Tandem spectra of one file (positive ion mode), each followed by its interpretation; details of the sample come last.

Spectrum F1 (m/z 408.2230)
97.0648  999 C6H9O+, 99.0440  666 C5H7O2+, 101.0597  565 C5H9O2+, 113.0597  529 C6H9O2+, 123.0804  403, 115.0753  364 C6H11O2+, 109.0647  282 C7H9O+, 95.0855  275 C7H11+, 59.0492  246 C3H7O+, 111.0804  242 C7H11O+, 57.0335  212 C3H5O+, 131.0702  212 C6H11O3+, 202.0777  211, 71.0491  202 C4H7O+
-> C18H34NO9+; most likely C18H30O9 as [M+NH4]+. No structure assigned. Estimated probability 0.98. RT 6.8 min.

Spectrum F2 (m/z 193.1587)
193.1586  999 C13H21O+ precursor, 175.1480  761 C13H19+ (H2O lost), 151.1117  740 C10H15O+ (C3H6 lost), 133.1011  527 C10H13+ (C3H8O lost), 95.0855  505 C7H11+ (C6H10O lost), 147.1168  477 C11H15+ (C2H6O lost), 119.0854  440 C9H11+ (C4H10O lost), 175.1117  422, 135.0804  416 C9H11O+ (C4H10 lost), 109.1011  379 C8H13+ (C5H8O lost), 107.0854  371 C8H11+ (C5H10O lost), 81.0698  322 C6H9+, 93.0698  284 C7H9+, 109.0647  226 C7H9O+ (C6H12 lost)
-> The ion is C13H21O+. May be an in-source fragment. Estimated probability 1.00. RT 7.6 min.

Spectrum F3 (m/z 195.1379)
137.0960  999, 195.1379  619 C12H19O2+ precursor, 121.1011  614, 89.0597  403, 177.1274  326 C12H17O+ (H2O lost), 111.0804  302 C7H11O+ (C5H8O lost), 135.1168  263 C10H15+ (C2H4O2 lost), 107.0855  243 C8H11+ (C4H8O2 lost), 153.0910  239 C9H13O2+ (C3H6 lost), 149.1324  235 C11H17+ (CH2O2 lost), 119.0854  210 C9H11+ (C3H8O2 lost), 135.0804  196 C9H11O+ (C3H8O lost), 159.1168  193 C12H15+ (2 H2O lost), 93.0698  165 C7H9+
-> The ion is C12H19O2+. Estimated probability 1.00. RT 6.9 min.

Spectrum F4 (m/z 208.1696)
180.1747  999 C12H22N+ (CO lost), 124.1120  391 C8H14N+ (C5H8O lost), 81.0699  314 C6H9+, 110.0964  308 C7H12N+ (C6H10O lost), 138.1277  289 C9H16N+ (C4H6O lost), 107.0855  276 C8H11+, 93.0699  250 C7H9+, 95.0855  241 C7H11+, 96.0807  217 C6H10N+, 121.1011  182, 79.0542  157 C6H7+, 202.0777  154, 57.0699  153 C4H9+, 67.0542  145 C5H7+
-> The ion is C13H22NO+. Estimated probability 0.97. RT 6.8 min.

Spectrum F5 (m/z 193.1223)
193.1223  999 C12H17O2+ precursor, 151.1117  871 C10H15O+ (C2H2O lost), 175.1117  495 C12H15O+ (H2O lost), 135.0804  466 C9H11O+ (C3H6O lost), 147.1168  435 C11H15+ (CH2O2 lost), 133.1011  425 C10H13+ (C2H4O2 lost), 175.1481  400, 107.0854  350 C8H11+ (C4H6O2 lost), 119.0855  337 C9H11+ (C3H6O2 lost), 109.1011  320 C8H13+ (C4H4O2 lost), 95.0855  268 C7H11+ (C5H6O2 lost), 123.0804  247, 109.0647  208 C7H9O+ (C5H8O lost), 81.0699  201 C6H9+
-> The ion is C12H17O2+. Estimated probability 1.00. RT 7.5 min.

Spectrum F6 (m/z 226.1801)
226.1801  999 C13H24NO2+ precursor, 180.1747  609 C12H22N+ (CH2O2 lost), 163.1481  359 C12H19+ (CH5NO2 lost), 81.0699  330 C6H9+, 83.0855  324 C6H11+, 95.0855  269 C7H11+, 97.1011  207 C7H13+, 107.0855  202 C8H11+, 121.1011  194, 202.0777  160, 198.1853  146, 69.0699  141 C5H9+, 181.1587  134 C12H21O+ (CH3NO lost), 93.0698  125 C7H9+
-> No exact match. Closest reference: FA 13:1;O2 ([M+H-H2O]+ 227.1642), shifted by -0.9840 (+HN -O). Ion formula C13H24NO2+. Reads as O replaced by NH (such as acid to amide). The link is tentative. RT 7.1 min.

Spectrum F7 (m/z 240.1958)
95.0855  999 C7H11+, 81.0699  572 C6H9+, 121.1011  327, 109.1011  268 C8H13+, 223.1693  260 C14H23O2+ (NH3 lost), 67.0542  217 C5H7+, 187.1481  200 C14H19+ (2 H2O + NH3 lost), 107.0855  173 C8H11+, 135.1168  145 C10H15+, 240.1958  144 C14H26NO2+ precursor, 83.0855  141 C6H11+, 103.0753  137 C5H11O2+, 93.0698  132 C7H9+, 177.1638  131 C13H21+ (CH5NO2 lost)
-> The ion is C14H26NO2+. Estimated probability 0.99. RT 7.9 min.

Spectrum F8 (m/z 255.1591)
195.1380  999 C12H19O2+ (C2H4O2 lost), 109.1012  189 C8H13+, 202.0777  187, 137.0961  169, 123.0804  141, 139.0754  140 C8H11O2+, 151.1481  127 C11H19+, 111.0440  118 C6H7O2+, 255.1590  106 C14H23O4+ precursor, 149.1325  101 C11H17+, 95.0855  96 C7H11+, 97.0648  86 C6H9O+, 57.0699  77 C4H9+, 167.1430  77 C11H19O+ (C3H4O3 lost)
-> The ion is C14H23O4+. Estimated probability 0.99. RT 7.9 min.

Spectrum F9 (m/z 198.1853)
198.1852  999 C12H24NO+ precursor, 83.0855  638 C6H11+, 163.1481  552 C12H19+ (H2O + NH3 lost), 181.1587  423 C12H21O+ (NH3 lost), 97.1012  410 C7H13+, 69.0699  272 C5H9+, 81.0699  207 C6H9+, 114.0913  201 C6H12NO+ (C6H12 lost), 100.0756  190 C5H10NO+ (C7H14 lost), 95.0855  183 C7H11+, 107.0855  177 C8H11+ (C4H13NO lost), 55.0543  170 C4H7+, 121.1012  168, 57.0699  160 C4H9+
-> The ion is C12H24NO+. Estimated probability 1.00. RT 6.8 min.

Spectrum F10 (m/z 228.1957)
95.0855  999 C7H11+, 109.1011  611 C8H13+, 175.1481  530 C13H19+ (2 H2O + NH3 lost), 83.0855  456 C6H11+, 81.0699  418 C6H9+, 193.1587  266 C13H21O+ (H2O + NH3 lost), 97.1011  261 C7H13+, 67.0542  251 C5H7+, 69.0699  197 C5H9+, 133.1012  158 C10H13+ (C3H13NO2 lost), 55.0543  136 C4H7+, 228.1958  135 C13H26NO2+ precursor, 119.0855  125 C9H11+, 211.1692  116 C13H23O2+ (NH3 lost)
-> The ion is C13H26NO2+. Likely class: Fatty Acyls. Estimated probability 1.00. RT 7.5 min.

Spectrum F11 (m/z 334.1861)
97.0648  999 C6H9O+, 113.0597  566 C6H9O2+, 101.0597  456 C5H9O2+, 99.0440  353 C5H7O2+, 115.0753  335 C6H11O2+, 111.0804  256 C7H11O+, 95.0855  235 C7H11+, 109.0648  210 C7H9O+, 202.0777  205, 131.0702  204 C6H11O3+, 123.0804  196, 69.0699  192 C5H9+, 169.0859  186 C9H13O3+, 59.0492  166 C3H7O+
-> C15H28NO7+; most likely C15H24O7 as [M+NH4]+. No structure assigned. Estimated probability 0.90. RT 6.8 min.

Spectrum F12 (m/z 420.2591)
97.0648  999 C6H9O+, 99.0441  608 C5H7O2+, 123.0805  554, 113.0597  486 C6H9O2+, 202.0777  484, 101.0597  398 C5H9O2+, 109.0648  356 C7H9O+, 115.0754  317 C6H11O2+, 123.0416  289, 111.0805  288 C7H11O+, 169.0860  274 C9H13O3+, 95.0855  257 C7H11+, 125.0597  223 C7H9O2+, 137.0961  221
-> C20H38NO8+; most likely C20H34O8 as [M+NH4]+. No structure assigned. Estimated probability 0.92. RT 6.8 min.

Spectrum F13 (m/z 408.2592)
97.0648  999 C6H9O+, 99.0440  665 C5H7O2+, 202.0777  515, 101.0597  492 C5H9O2+, 113.0597  454 C6H9O2+, 123.0804  385, 115.0753  334 C6H11O2+, 95.0855  330 C7H11+, 131.0703  257 C6H11O3+, 111.0804  249 C7H11O+, 109.0648  242 C7H9O+, 59.0492  235 C3H7O+, 57.0335  222 C3H5O+, 55.0543  180 C4H7+
-> C19H38NO8+; most likely C19H34O8 as [M+NH4]+. No structure assigned. Estimated probability 0.96. RT 7.3 min.

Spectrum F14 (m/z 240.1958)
240.1957  999 C14H26NO2+ precursor, 103.0753  786 C5H11O2+, 59.0491  521 C3H7O+, 194.1902  499 C13H24N+ (CH2O2 lost), 95.0855  426 C7H11+, 202.0777  287, 177.1637  272 C13H21+ (CH5NO2 lost), 121.1011  270, 97.1011  240 C7H13+, 81.0698  235 C6H9+, 69.0699  203 C5H9+, 83.0855  170 C6H11+, 123.0804  170, 124.0837  162
-> Ion formula probably C14H26NO2+. Estimated probability 0.79. RT 7.5 min.

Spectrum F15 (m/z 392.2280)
97.0648  999 C6H9O+, 99.0440  669 C5H7O2+, 113.0597  570 C6H9O2+, 101.0597  485 C5H9O2+, 149.0233  467 C8H5O3+, 123.0804  407, 115.0753  342 C6H11O2+, 109.0648  306 C7H9O+, 111.0804  275 C7H11O+, 202.0777  253, 95.0855  232 C7H11+, 150.0267  222, 69.0699  204 C5H9+, 59.0492  180 C3H7O+
-> C18H34NO8+; most likely C18H30O8 as [M+NH4]+. No structure assigned. Estimated probability 0.96. RT 7.1 min.
Chance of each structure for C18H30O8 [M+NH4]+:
CC(OCC1CO1)C(OCC1CO1)C(OCC1CO1)C(C)OCC1CO1 0.07
C(OCC(COCC1CO1)C(COCC1CO1)COCC1CO1)C1CO1 0.04
none of these 0.89

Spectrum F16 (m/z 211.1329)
151.1117  999 C10H15O+ (C2H4O2 lost), 123.0803  330, 193.1222  326 C12H17O2+ (H2O lost), 147.1168  309 C11H15+ (CH2O2 + H2O lost), 211.1329  232 C12H19O3+ precursor, 107.0854  229 C8H11+, 109.0647  214 C7H9O+, 109.1011  214 C8H13+, 123.1167  189, 111.0804  185 C7H11O+, 175.1117  176 C12H15O+ (2 H2O lost), 165.1273  169 C11H17O+ (CH2O2 lost), 135.0804  155 C9H11O+ (C3H8O2 lost), 119.0854  150 C9H11+ (C3H8O3 lost)
-> C12H19O3+; most likely C12H18O3 as [M+H]+. No structure assigned. Estimated probability 0.84. RT 7.9 min.

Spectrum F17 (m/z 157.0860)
97.0648  999 C6H9O+ (C2H4O2 lost), 43.0178  481 C2H3O+, 99.0440  470 C5H7O2+ (C3H6O lost), 111.0804  437 C7H11O+ (CH2O2 lost), 69.0699  320 C5H9+ (C3H4O3 lost), 115.9640  314, 157.0863  307 C8H13O3+ precursor, 139.0753  282 C8H11O2+ (H2O lost), 125.0025  263, 99.0804  220 C6H11O+ (C2H2O2 lost), 125.0597  185 C7H9O2+ (CH4O lost), 142.0776  176, 121.1011  171, 83.0855  169 C6H11+ (C2H2O3 lost)
-> The ion is C8H13O3+. Estimated probability 1.00. RT 7.3 min.

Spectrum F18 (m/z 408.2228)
97.0648  999 C6H9O+, 202.0777  635, 99.0440  564 C5H7O2+, 101.0597  469 C5H9O2+, 113.0597  464 C6H9O2+, 123.0804  329, 115.0753  326 C6H11O2+, 95.0855  283 C7H11+, 131.0703  250 C6H11O3+, 109.0647  237 C7H9O+, 111.0804  233 C7H11O+, 59.0492  212 C3H7O+, 71.0491  201 C4H7O+, 85.0648  189 C5H9O+
-> C18H34NO9+; most likely C18H30O9 as [M+NH4]+. No structure assigned. Estimated probability 0.97. RT 7.7 min.

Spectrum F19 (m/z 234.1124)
173.0961  999 C12H13O+ (CH3NO2 lost), 234.1125  919 C13H16NO3+ precursor, 135.0804  723 C9H11O+ (C4H5NO2 lost), 202.0777  626, 161.0961  378 C11H13O+ (C2H3NO2 lost), 147.0804  286 C10H11O+ (C3H5NO2 lost), 56.0495  217 C3H6N+, 100.0393  202 C4H6NO2+, 145.1012  163 C11H13+ (C2H3NO3 lost), 155.0855  123 C12H11+ (CH5NO3 lost), 74.0236  122 C2H4NO2+, 107.0490  94 C7H7O+, 97.0648  83 C6H9O+, 145.0647  76 C10H9O+ (C3H7NO2 lost)
-> C13H16NO3+; most likely C13H15NO3 as [M+H]+. No structure assigned. Likely class: Phenol ethers. Estimated probability 0.92. RT 7.5 min.

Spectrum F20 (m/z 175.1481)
175.1480  999 C13H19+ precursor, 133.1011  437 C10H13+ (C3H6 lost), 119.0854  380 C9H11+ (C4H8 lost), 147.1168  294 C11H15+ (C2H4 lost), 105.0698  175 C8H9+ (C5H10 lost), 93.0698  144 C7H9+ (C6H10 lost), 81.0698  128 C6H9+ (C7H10 lost), 91.0541  122 C7H7+ (C6H12 lost), 95.0855  110 C7H11+ (C6H8 lost), 157.1011  109, 88.0215  95, 130.0320  71, 87.0440  68, 147.0804  65
-> The ion is C13H19+. Estimated probability 1.00. RT 7.6 min.
Chance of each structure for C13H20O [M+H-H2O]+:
2,5,5-trimethyl-1,3,6,7-tetrahydronaphthalen-2-ol, CC1(O)CC=C2C(=CCCC2(C)C)C1 0.12
CC1=CC2=CC(O)CC(C)(C)C2CC1 (in silico) 0.03
none of these 0.85

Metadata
Mass spectrometer: Orbitrap Exploris 120
This injection: run type: blank; method: positive mode, MS2, Orbitrap Exploris 120
Project: DOM Interlab LCMS Study - Lab 19
Keywords: Marine DOM, Algal Extract, Interlab LCMS Study
Accession: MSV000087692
